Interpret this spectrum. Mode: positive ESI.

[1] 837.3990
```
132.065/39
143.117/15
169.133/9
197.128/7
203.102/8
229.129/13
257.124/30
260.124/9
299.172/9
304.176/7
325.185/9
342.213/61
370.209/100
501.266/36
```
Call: No confident match or formula. It comes off at 2.2 min.

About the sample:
Species: Burkholderia
Acquired on: Orbitrap ID-X
Extract: butanol
Medium: 2S4G
Method: Orbitrap ID-X LC-MS/MS
Project: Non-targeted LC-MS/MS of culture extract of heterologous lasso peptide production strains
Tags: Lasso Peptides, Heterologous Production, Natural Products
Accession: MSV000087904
